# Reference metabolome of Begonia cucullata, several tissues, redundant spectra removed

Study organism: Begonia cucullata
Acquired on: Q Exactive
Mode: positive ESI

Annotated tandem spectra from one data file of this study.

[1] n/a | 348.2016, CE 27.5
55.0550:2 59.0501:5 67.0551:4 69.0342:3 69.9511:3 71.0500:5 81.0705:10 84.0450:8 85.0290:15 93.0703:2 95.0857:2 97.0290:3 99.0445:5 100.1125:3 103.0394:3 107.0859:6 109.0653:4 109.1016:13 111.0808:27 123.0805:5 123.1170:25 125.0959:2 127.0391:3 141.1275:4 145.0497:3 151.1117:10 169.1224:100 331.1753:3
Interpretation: Composition C16H30NO7+; not identified further.
Annotated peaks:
- 169.1224 C10H17O2+ loss of C6H13NO5
- 151.1117 C10H15O+ loss of C6H15NO6
- 141.1275 C9H17O+
- 123.1170 C9H15+
- 123.0805 C8H11O+
- 111.0808 C7H11O+
- 109.1016 C8H13+
- 107.0859 C8H11+
- 99.0445 C5H7O2+
- 85.0290 C4H5O2+
- 81.0705 C6H9+
- 71.0500 C4H7O+
- 59.0501 C3H7O+

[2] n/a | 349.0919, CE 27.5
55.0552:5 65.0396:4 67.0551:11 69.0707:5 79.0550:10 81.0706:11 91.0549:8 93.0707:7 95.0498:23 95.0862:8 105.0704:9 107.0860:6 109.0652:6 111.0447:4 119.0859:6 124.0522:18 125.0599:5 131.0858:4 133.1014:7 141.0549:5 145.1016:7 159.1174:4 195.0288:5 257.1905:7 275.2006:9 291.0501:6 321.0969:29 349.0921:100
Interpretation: Best ion formula, uncertain: C17H17O8+.
Annotated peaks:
- 349.0921 precursor
- 321.0969 C16H17O7+ loss of CO
- 291.0501 C14H11O7+ loss of C3H6O
- 195.0288 C9H7O5+ loss of C8H10O3
- 145.1016 C11H13+
- 141.0549 C7H9O3+
- 133.1014 C10H13+
- 131.0858 C10H11+
- 125.0599 C7H9O2+
- 124.0522 C7H8O2+•
- 119.0859 C9H11+
- 111.0447 C6H7O2+
- 109.0652 C7H9O+
- 107.0860 C8H11+
- 105.0704 C8H9+
- 95.0862 C7H11+
- 95.0498 C6H7O+
- 93.0707 C7H9+
- 91.0549 C7H7+
- 81.0706 C6H9+
- 79.0550 C6H7+
- 69.0707 C5H9+
- 67.0551 C5H7+
- 65.0396 C5H5+
- 55.0552 C4H7+

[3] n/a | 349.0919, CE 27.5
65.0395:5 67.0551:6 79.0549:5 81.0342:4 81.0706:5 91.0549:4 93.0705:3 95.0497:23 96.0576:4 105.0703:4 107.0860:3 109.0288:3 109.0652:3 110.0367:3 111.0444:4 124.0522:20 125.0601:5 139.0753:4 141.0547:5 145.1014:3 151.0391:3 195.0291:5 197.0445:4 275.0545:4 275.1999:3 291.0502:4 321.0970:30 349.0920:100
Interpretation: Best ion formula, uncertain: C17H17O8+.
Annotated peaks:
- 349.0920 precursor
- 321.0970 C16H17O7+ loss of CO
- 291.0502 C14H11O7+ loss of C3H6O
- 197.0445 C9H9O5+ loss of C8H8O3
- 195.0291 C9H7O5+ loss of C8H10O3
- 151.0391 C8H7O3+ loss of C9H10O5
- 145.1014 C11H13+
- 141.0547 C7H9O3+
- 139.0753 C8H11O2+
- 125.0601 C7H9O2+
- 124.0522 C7H8O2+•
- 111.0444 C6H7O2+
- 110.0367 C6H6O2+•
- 109.0652 C7H9O+
- 109.0288 C6H5O2+
- 107.0860 C8H11+
- 105.0703 C8H9+
- 95.0497 C6H7O+
- 93.0705 C7H9+
- 91.0549 C7H7+
- 81.0706 C6H9+
- 81.0342 C5H5O+
- 79.0549 C6H7+
- 67.0551 C5H7+
- 65.0395 C5H5+

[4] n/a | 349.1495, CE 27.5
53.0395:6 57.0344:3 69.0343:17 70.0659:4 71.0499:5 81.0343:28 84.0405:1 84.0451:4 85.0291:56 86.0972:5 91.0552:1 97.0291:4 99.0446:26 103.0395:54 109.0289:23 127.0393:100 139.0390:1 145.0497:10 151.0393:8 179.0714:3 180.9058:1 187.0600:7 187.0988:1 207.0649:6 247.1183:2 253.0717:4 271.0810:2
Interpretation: Composition C15H25O9+; not identified further.
Annotated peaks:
- 187.0600 C8H11O5+ loss of C7H14O4
- 151.0393 C8H7O3+ loss of C7H18O6
- 145.0497 C6H9O4+
- 127.0393 C6H7O3+
- 109.0289 C6H5O2+
- 103.0395 C4H7O3+
- 99.0446 C5H7O2+
- 85.0291 C4H5O2+
- 81.0343 C5H5O+
- 71.0499 C4H7O+
- 69.0343 C4H5O+
- 53.0395 C4H5+
Candidates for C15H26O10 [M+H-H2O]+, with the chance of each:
- CC(C)OC1OC(COC(=O)CC(C)(O)CC(=O)O)C(O)C(O)C1O: 0.30
- CC(C)OC1OC(CO)C(OC(=O)CC(C)(O)CC(=O)O)C(O)C1O: 0.07
- none of these: 0.63

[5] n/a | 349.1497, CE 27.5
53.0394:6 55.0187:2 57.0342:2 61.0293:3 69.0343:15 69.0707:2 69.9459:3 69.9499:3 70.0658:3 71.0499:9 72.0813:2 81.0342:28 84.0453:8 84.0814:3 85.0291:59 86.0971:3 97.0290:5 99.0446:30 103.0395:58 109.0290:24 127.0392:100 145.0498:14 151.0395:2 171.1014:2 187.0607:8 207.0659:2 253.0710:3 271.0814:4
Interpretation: Composition C15H25O9+; not identified further.
Annotated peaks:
- 187.0607 C8H11O5+ loss of C7H14O4
- 145.0498 C6H9O4+
- 127.0392 C6H7O3+
- 109.0290 C6H5O2+
- 103.0395 C4H7O3+
- 99.0446 C5H7O2+
- 97.0290 C5H5O2+
- 85.0291 C4H5O2+
- 81.0342 C5H5O+
- 71.0499 C4H7O+
- 69.0343 C4H5O+
- 53.0394 C4H5+
Candidates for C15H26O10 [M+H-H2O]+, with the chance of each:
- CC(C)OC1OC(COC(=O)CC(C)(O)CC(=O)O)C(O)C(O)C1O: 0.30
- CC(C)OC1OC(CO)C(OC(=O)CC(C)(O)CC(=O)O)C(O)C1O: 0.07
- none of these: 0.63

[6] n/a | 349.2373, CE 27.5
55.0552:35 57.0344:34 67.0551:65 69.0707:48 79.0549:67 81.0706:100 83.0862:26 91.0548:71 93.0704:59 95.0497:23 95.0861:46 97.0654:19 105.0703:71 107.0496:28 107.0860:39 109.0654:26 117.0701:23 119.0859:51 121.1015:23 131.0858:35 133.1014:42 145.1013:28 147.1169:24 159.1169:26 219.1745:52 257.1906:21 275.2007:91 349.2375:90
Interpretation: Composition C21H33O4+; not identified further.
Annotated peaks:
- 349.2375 precursor
- 275.2007 C18H27O2+ loss of C3H6O2
- 257.1906 C18H25O+ loss of C3H8O3
- 219.1745 C15H23O+ loss of C6H10O3
- 159.1169 C12H15+ loss of C9H18O4
- 147.1169 C11H15+
- 145.1013 C11H13+
- 133.1014 C10H13+
- 131.0858 C10H11+
- 121.1015 C9H13+
- 119.0859 C9H11+
- 117.0701 C9H9+
- 109.0654 C7H9O+
- 107.0860 C8H11+
- 107.0496 C7H7O+
- 105.0703 C8H9+
- 97.0654 C6H9O+
- 95.0861 C7H11+
- 95.0497 C6H7O+
- 93.0704 C7H9+
- 91.0548 C7H7+
- 83.0862 C6H11+
- 81.0706 C6H9+
- 79.0549 C6H7+
- 69.0707 C5H9+
- 67.0551 C5H7+
- 57.0344 C3H5O+
- 55.0552 C4H7+
Candidates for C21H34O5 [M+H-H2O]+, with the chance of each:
- CCC=CCC1C(=O)C=CC1CCCCCCCC(=O)OCC(O)CO: 0.38
- none of these: 0.62

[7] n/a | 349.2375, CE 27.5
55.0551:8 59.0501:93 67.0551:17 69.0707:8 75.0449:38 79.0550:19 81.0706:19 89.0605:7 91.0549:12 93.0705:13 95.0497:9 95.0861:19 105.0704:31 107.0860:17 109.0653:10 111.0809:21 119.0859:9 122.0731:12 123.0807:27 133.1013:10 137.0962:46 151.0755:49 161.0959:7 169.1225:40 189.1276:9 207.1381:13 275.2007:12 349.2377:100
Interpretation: Composition C21H33O4+; not identified further.
Annotated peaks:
- 349.2377 precursor
- 275.2007 C18H27O2+ loss of C3H6O2
- 207.1381 C13H19O2+ loss of C8H14O2
- 189.1276 C13H17O+ loss of C8H16O3
- 169.1225 C10H17O2+ loss of C11H16O2
- 161.0959 C11H13O+ loss of C10H20O3
- 151.0755 C9H11O2+ loss of C12H22O2
- 137.0962 C9H13O+
- 133.1013 C10H13+
- 123.0807 C8H11O+
- 122.0731 C8H10O+•
- 119.0859 C9H11+
- 111.0809 C7H11O+
- 109.0653 C7H9O+
- 107.0860 C8H11+
- 105.0704 C8H9+
- 95.0861 C7H11+
- 95.0497 C6H7O+
- 93.0705 C7H9+
- 91.0549 C7H7+
- 81.0706 C6H9+
- 79.0550 C6H7+
- 75.0449 C3H7O2+
- 69.0707 C5H9+
- 67.0551 C5H7+
- 59.0501 C3H7O+
- 55.0551 C4H7+

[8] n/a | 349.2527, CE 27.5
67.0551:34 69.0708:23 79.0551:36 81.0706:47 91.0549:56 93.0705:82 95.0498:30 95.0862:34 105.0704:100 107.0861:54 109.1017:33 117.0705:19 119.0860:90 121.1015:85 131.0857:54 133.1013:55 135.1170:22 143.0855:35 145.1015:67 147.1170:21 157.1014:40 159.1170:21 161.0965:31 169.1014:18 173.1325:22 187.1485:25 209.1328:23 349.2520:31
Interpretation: Composition C25H33O+; not identified further.
Annotated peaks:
- 349.2520 precursor
- 209.1328 C16H17+ loss of C9H16O
- 187.1485 C14H19+ loss of C11H14O
- 173.1325 C13H17+ loss of C12H16O
- 169.1014 C13H13+ loss of C12H20O
- 161.0965 C11H13O+ loss of C14H20
- 159.1170 C12H15+ loss of C13H18O
- 157.1014 C12H13+ loss of C13H20O
- 147.1170 C11H15+
- 145.1015 C11H13+
- 143.0855 C11H11+
- 135.1170 C10H15+
- 133.1013 C10H13+
- 131.0857 C10H11+
- 121.1015 C9H13+
- 119.0860 C9H11+
- 117.0705 C9H9+
- 109.1017 C8H13+
- 107.0861 C8H11+
- 105.0704 C8H9+
- 95.0862 C7H11+
- 95.0498 C6H7O+
- 93.0705 C7H9+
- 91.0549 C7H7+
- 81.0706 C6H9+
- 79.0551 C6H7+
- 69.0708 C5H9+
- 67.0551 C5H7+
Candidates, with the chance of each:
- CC(C=O)=CC=CC=C(C)C=CC=C(C)C=CC1C(C)=CC(O)CC1(C)C as [M+H-H2O]+: 0.09
- CC(C=O)=CC=CC=C(C)C=CC=C(C)C=CC1C(C)=CC=CC1(C)C as [M+H]+ (in silico): 0.04
- CC(C)=CC=CC(C)=CC=CC(C)=CC=CC=C(C)C=CC=C(C)C=O as [M+H]+ (in silico): 0.03
- none of these: 0.84

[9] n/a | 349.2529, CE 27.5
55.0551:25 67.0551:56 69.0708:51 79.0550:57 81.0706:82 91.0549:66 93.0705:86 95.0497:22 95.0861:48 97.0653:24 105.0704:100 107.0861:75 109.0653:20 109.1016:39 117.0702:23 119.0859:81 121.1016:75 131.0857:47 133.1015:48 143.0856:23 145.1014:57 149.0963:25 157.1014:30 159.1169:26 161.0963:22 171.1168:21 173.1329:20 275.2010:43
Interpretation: Composition C25H33O+; not identified further.
Annotated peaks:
- 173.1329 C13H17+ loss of C12H16O
- 171.1168 C13H15+ loss of C12H18O
- 161.0963 C11H13O+ loss of C14H20
- 159.1169 C12H15+ loss of C13H18O
- 157.1014 C12H13+ loss of C13H20O
- 149.0963 C10H13O+
- 145.1014 C11H13+
- 143.0856 C11H11+
- 133.1015 C10H13+
- 131.0857 C10H11+
- 121.1016 C9H13+
- 119.0859 C9H11+
- 117.0702 C9H9+
- 109.1016 C8H13+
- 109.0653 C7H9O+
- 107.0861 C8H11+
- 105.0704 C8H9+
- 97.0653 C6H9O+
- 95.0861 C7H11+
- 95.0497 C6H7O+
- 93.0705 C7H9+
- 91.0549 C7H7+
- 81.0706 C6H9+
- 79.0550 C6H7+
- 69.0708 C5H9+
- 67.0551 C5H7+
- 55.0551 C4H7+
Candidates, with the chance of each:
- CC(C=O)=CC=CC=C(C)C=CC=C(C)C=CC1C(C)=CC(O)CC1(C)C as [M+H-H2O]+: 0.09
- CC(C=O)=CC=CC=C(C)C=CC=C(C)C=CC1C(C)=CC=CC1(C)C as [M+H]+ (in silico): 0.04
- CC(C)=CC=CC(C)=CC=CC(C)=CC=CC=C(C)C=CC=C(C)C=O as [M+H]+ (in silico): 0.03
- none of these: 0.84

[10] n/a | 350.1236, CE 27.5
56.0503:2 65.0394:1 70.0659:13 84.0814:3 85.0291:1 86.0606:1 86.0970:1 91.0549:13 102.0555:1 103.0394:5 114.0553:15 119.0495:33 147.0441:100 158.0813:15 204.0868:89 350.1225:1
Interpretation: Composition C17H20NO7+; not identified further.
Annotated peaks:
- 350.1225 precursor
- 204.0868 C8H14NO5+ loss of C9H6O2
- 158.0813 C7H12NO3+ loss of C10H8O4
- 147.0441 C9H7O2+
- 119.0495 C8H7O+
- 114.0553 C5H8NO2+
- 103.0394 C4H7O3+
- 91.0549 C7H7+
- 70.0659 C4H8N+

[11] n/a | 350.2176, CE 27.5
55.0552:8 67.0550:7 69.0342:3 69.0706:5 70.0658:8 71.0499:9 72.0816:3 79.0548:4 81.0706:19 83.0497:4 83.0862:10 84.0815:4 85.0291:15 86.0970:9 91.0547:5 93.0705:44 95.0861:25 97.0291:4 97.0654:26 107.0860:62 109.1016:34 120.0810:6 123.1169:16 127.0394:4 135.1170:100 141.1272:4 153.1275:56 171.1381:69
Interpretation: Composition C16H32NO7+; not identified further.
Annotated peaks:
- 171.1381 C10H19O2+ loss of C6H13NO5
- 153.1275 C10H17O+ loss of C6H15NO6
- 135.1170 C10H15+
- 123.1169 C9H15+
- 109.1016 C8H13+
- 107.0860 C8H11+
- 97.0654 C6H9O+
- 95.0861 C7H11+
- 93.0705 C7H9+
- 91.0547 C7H7+
- 85.0291 C4H5O2+
- 83.0862 C6H11+
- 83.0497 C5H7O+
- 81.0706 C6H9+
- 79.0548 C6H7+
- 71.0499 C4H7O+
- 69.0706 C5H9+
- 67.0550 C5H7+
- 55.0552 C4H7+

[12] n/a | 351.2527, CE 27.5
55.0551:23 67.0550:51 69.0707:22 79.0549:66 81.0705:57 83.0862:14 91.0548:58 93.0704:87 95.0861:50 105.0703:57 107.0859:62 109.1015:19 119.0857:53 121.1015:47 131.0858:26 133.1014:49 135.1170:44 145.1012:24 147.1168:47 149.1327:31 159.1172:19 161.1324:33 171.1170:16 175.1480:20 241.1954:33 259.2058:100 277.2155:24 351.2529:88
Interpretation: Composition C21H35O4+; not identified further.
Annotated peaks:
- 351.2529 precursor
- 259.2058 C18H27O+ loss of C3H8O3
- 241.1954 C18H25+ loss of C3H10O4
- 175.1480 C13H19+ loss of C8H16O4
- 171.1170 C13H15+ loss of C8H20O4
- 161.1324 C12H17+ loss of C9H18O4
- 159.1172 C12H15+ loss of C9H20O4
- 149.1327 C11H17+
- 147.1168 C11H15+
- 145.1012 C11H13+
- 135.1170 C10H15+
- 133.1014 C10H13+
- 131.0858 C10H11+
- 121.1015 C9H13+
- 119.0857 C9H11+
- 109.1015 C8H13+
- 107.0859 C8H11+
- 105.0703 C8H9+
- 95.0861 C7H11+
- 93.0704 C7H9+
- 91.0548 C7H7+
- 83.0862 C6H11+
- 81.0705 C6H9+
- 79.0549 C6H7+
- 69.0707 C5H9+
- 67.0550 C5H7+
- 55.0551 C4H7+

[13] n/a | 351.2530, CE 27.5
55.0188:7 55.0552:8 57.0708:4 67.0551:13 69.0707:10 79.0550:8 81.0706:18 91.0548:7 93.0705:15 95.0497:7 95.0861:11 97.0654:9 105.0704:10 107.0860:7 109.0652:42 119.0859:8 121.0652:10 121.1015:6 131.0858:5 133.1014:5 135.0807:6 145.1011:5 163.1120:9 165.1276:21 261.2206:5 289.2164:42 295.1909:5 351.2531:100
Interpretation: Composition C21H35O4+; not identified further.
Annotated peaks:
- 351.2531 precursor
- 295.1909 C17H27O4+ loss of C4H8
- 289.2164 C19H29O2+ loss of C2H6O2
- 165.1276 C11H17O+ loss of C10H18O3
- 163.1120 C11H15O+ loss of C10H20O3
- 145.1011 C11H13+
- 135.0807 C9H11O+
- 133.1014 C10H13+
- 131.0858 C10H11+
- 121.1015 C9H13+
- 121.0652 C8H9O+
- 119.0859 C9H11+
- 109.0652 C7H9O+
- 107.0860 C8H11+
- 105.0704 C8H9+
- 97.0654 C6H9O+
- 95.0861 C7H11+
- 95.0497 C6H7O+
- 93.0705 C7H9+
- 91.0548 C7H7+
- 81.0706 C6H9+
- 79.0550 C6H7+
- 69.0707 C5H9+
- 67.0551 C5H7+
- 57.0708 C4H9+
- 55.0552 C4H7+
- 55.0188 C3H3O+

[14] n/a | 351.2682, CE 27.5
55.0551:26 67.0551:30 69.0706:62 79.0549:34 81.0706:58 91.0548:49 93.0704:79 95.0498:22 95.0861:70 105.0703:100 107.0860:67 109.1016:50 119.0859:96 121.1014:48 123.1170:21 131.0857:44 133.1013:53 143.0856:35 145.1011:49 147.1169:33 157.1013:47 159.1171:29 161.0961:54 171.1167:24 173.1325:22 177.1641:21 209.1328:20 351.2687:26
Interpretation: Composition C25H35O+; not identified further. Class: Prenol lipids.
Annotated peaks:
- 351.2687 precursor
- 209.1328 C16H17+ loss of C9H18O
- 177.1641 C13H21+ loss of C12H14O
- 173.1325 C13H17+ loss of C12H18O
- 171.1167 C13H15+ loss of C12H20O
- 161.0961 C11H13O+ loss of C14H22
- 159.1171 C12H15+ loss of C13H20O
- 157.1013 C12H13+ loss of C13H22O
- 147.1169 C11H15+
- 145.1011 C11H13+
- 143.0856 C11H11+
- 133.1013 C10H13+
- 131.0857 C10H11+
- 123.1170 C9H15+
- 121.1014 C9H13+
- 119.0859 C9H11+
- 109.1016 C8H13+
- 107.0860 C8H11+
- 105.0703 C8H9+
- 95.0861 C7H11+
- 95.0498 C6H7O+
- 93.0704 C7H9+
- 91.0548 C7H7+
- 81.0706 C6H9+
- 79.0549 C6H7+
- 69.0706 C5H9+
- 67.0551 C5H7+
- 55.0551 C4H7+

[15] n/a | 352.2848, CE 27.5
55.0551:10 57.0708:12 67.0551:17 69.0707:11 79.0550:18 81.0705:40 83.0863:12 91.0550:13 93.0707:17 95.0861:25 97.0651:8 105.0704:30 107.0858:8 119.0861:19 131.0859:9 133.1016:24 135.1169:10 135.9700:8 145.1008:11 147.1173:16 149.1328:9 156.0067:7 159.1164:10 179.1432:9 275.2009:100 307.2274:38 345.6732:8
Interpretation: Composition C21H38NO3+; not identified further.
Annotated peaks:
- 307.2274 C19H31O3+ loss of C2H7N
- 275.2009 C18H27O2+ loss of C3H11NO
- 179.1432 C12H19O+ loss of C9H19NO2
- 159.1164 C12H15+ loss of C9H23NO3
- 149.1328 C11H17+
- 147.1173 C11H15+
- 145.1008 C11H13+
- 135.1169 C10H15+
- 133.1016 C10H13+
- 131.0859 C10H11+
- 119.0861 C9H11+
- 107.0858 C8H11+
- 105.0704 C8H9+
- 97.0651 C6H9O+
- 95.0861 C7H11+
- 93.0707 C7H9+
- 91.0550 C7H7+
- 83.0863 C6H11+
- 81.0705 C6H9+
- 79.0550 C6H7+
- 69.0707 C5H9+
- 67.0551 C5H7+
- 57.0708 C4H9+
- 55.0551 C4H7+

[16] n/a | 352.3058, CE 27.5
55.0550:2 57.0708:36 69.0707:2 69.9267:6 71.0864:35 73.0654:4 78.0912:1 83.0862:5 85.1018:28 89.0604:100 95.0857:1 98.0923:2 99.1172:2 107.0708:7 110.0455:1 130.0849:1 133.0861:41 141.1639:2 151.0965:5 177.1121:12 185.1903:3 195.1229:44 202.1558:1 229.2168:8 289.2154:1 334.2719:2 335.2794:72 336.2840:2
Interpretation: C18H42NO5+; most likely C18H38O5 as [M+NH4]+. No structure assigned.
Annotated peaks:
- 335.2794 C18H39O5+ loss of NH3
- 195.1229 C8H19O5+ loss of C10H23N
- 151.0965 C6H15O4+
- 107.0708 C4H11O3+
- 85.1018 C6H13+
- 83.0862 C6H11+
- 71.0864 C5H11+
- 57.0708 C4H9+
Candidates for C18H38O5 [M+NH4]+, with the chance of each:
- 2-[2-[2-(2-decoxyethoxy)ethoxy]ethoxy]ethanol, CCCCCCCCCCOCCOCCOCCOCCO: 0.37
- 2-[2-[2-[2-(8-methylnonoxy)ethoxy]ethoxy]ethoxy]ethanol, CC(C)CCCCCCCOCCOCCOCCOCCO: 0.05
- none of these: 0.58

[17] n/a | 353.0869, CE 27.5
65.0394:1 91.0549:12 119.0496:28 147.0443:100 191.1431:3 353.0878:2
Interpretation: C16H17O9+; most likely C16H16O9 as [M+H]+. No structure assigned.
Annotated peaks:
- 353.0878 precursor
- 147.0443 C9H7O2+
- 119.0496 C8H7O+
- 91.0549 C7H7+
Candidates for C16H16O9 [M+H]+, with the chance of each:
- COC(=O)CC(C(=O)O)C(OC(=O)C=Cc1ccc(O)cc1)C(=O)O: 0.09
- COC(=O)C(CC(=O)O)C(OC(=O)C=Cc1ccc(O)cc1)C(=O)O (in silico): 0.03
- none of these: 0.88

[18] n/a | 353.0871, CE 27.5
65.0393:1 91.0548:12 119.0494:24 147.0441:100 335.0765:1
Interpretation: C16H17O9+; most likely C16H16O9 as [M+H]+. No structure assigned.
Annotated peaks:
- 147.0441 C9H7O2+
- 119.0494 C8H7O+
- 91.0548 C7H7+
Candidates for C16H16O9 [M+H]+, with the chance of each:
- COC(=O)CC(C(=O)O)C(OC(=O)C=Cc1ccc(O)cc1)C(=O)O: 0.09
- COC(=O)C(CC(=O)O)C(OC(=O)C=Cc1ccc(O)cc1)C(=O)O (in silico): 0.03
- none of these: 0.88

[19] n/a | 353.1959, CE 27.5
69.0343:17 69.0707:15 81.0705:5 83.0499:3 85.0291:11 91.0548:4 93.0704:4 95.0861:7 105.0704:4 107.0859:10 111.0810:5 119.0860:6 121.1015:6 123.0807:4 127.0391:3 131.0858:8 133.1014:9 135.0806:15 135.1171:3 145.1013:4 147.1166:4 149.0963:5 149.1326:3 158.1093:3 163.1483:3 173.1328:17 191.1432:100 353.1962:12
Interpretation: Composition C19H29O6+; not identified further.
Annotated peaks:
- 353.1962 precursor
- 191.1432 C13H19O+ loss of C6H10O5
- 173.1328 C13H17+ loss of C6H12O6
- 149.0963 C10H13O+
- 147.1166 C11H15+
- 135.0806 C9H11O+
- 133.1014 C10H13+
- 131.0858 C10H11+
- 121.1015 C9H13+
- 119.0860 C9H11+
- 111.0810 C7H11O+
- 107.0859 C8H11+
- 95.0861 C7H11+
- 93.0704 C7H9+
- 85.0291 C4H5O2+
- 81.0705 C6H9+
- 69.0707 C5H9+
- 69.0343 C4H5O+

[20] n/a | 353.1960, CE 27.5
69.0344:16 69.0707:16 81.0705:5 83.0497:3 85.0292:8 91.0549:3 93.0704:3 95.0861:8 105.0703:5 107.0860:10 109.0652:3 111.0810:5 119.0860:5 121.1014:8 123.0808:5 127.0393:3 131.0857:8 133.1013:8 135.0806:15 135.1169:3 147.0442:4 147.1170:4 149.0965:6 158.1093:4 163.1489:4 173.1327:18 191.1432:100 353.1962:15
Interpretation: Composition C19H29O6+; not identified further.
Annotated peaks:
- 353.1962 precursor
- 191.1432 C13H19O+ loss of C6H10O5
- 173.1327 C13H17+ loss of C6H12O6
- 149.0965 C10H13O+
- 135.0806 C9H11O+
- 133.1013 C10H13+
- 131.0857 C10H11+
- 123.0808 C8H11O+
- 121.1014 C9H13+
- 119.0860 C9H11+
- 111.0810 C7H11O+
- 107.0860 C8H11+
- 105.0703 C8H9+
- 95.0861 C7H11+
- 85.0292 C4H5O2+
- 81.0705 C6H9+
- 69.0707 C5H9+
- 69.0344 C4H5O+

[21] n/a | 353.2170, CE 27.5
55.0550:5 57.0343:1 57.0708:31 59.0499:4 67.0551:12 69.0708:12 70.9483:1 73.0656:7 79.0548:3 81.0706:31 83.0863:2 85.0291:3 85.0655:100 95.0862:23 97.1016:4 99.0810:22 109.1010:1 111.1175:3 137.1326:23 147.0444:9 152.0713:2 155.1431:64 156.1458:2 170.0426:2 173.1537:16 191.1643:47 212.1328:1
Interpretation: C16H33O8+; most likely C16H32O8 as [M+H]+. No structure assigned.
Annotated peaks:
- 191.1643 C10H23O3+ loss of C6H10O5
- 173.1537 C10H21O2+ loss of C6H12O6
- 155.1431 C10H19O+ loss of C6H14O7
- 147.0444 C9H7O2+
- 137.1326 C10H17+
- 99.0810 C6H11O+
- 97.1016 C7H13+
- 95.0862 C7H11+
- 85.0655 C5H9O+
- 81.0706 C6H9+
- 73.0656 C4H9O+
- 69.0708 C5H9+
- 67.0551 C5H7+
- 57.0708 C4H9+
- 55.0550 C4H7+

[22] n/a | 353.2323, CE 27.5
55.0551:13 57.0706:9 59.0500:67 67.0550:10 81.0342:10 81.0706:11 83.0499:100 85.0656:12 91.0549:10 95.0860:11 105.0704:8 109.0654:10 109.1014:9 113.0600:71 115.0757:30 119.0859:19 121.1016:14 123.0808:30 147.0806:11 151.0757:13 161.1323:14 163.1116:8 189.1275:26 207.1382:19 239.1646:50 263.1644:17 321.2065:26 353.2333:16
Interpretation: Composition C20H33O5+; not identified further.
Annotated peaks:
- 353.2333 precursor
- 321.2065 C19H29O4+ loss of CH4O
- 263.1644 C16H23O3+ loss of C4H10O2
- 239.1646 C14H23O3+ loss of C6H10O2
- 207.1382 C13H19O2+ loss of C7H14O3
- 189.1275 C13H17O+ loss of C7H16O4
- 163.1116 C11H15O+ loss of C9H18O4
- 161.1323 C12H17+ loss of C8H16O5
- 151.0757 C9H11O2+
- 147.0806 C10H11O+
- 123.0808 C8H11O+
- 121.1016 C9H13+
- 119.0859 C9H11+
- 115.0757 C6H11O2+
- 113.0600 C6H9O2+
- 109.1014 C8H13+
- 109.0654 C7H9O+
- 105.0704 C8H9+
- 95.0860 C7H11+
- 91.0549 C7H7+
- 85.0656 C5H9O+
- 83.0499 C5H7O+
- 81.0706 C6H9+
- 81.0342 C5H5O+
- 67.0550 C5H7+
- 59.0500 C3H7O+
- 57.0706 C4H9+
- 55.0551 C4H7+
